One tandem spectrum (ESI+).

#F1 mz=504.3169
[319.105, 6%] = C14H23O4S2+;[375.166, 100%] = C18H31O4S2+;[431.228, 76%] = C22H39O4S2+;[487.289, 21%] = C26H47O4S2+
Annotation?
Level 4: C26H50NO4S2+. Elutes at 13.9 min.

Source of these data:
Organism: Homo sapiens
Acquired on: LTQ Orbitrap Velos
Material: cultured lung cells, lipid extract
Treatment: pandemic H1N1 influenza virus (Cal04)
Time: 24 h
Method: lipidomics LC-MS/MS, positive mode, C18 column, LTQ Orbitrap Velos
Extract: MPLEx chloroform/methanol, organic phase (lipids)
Strain: Calu-3
Project: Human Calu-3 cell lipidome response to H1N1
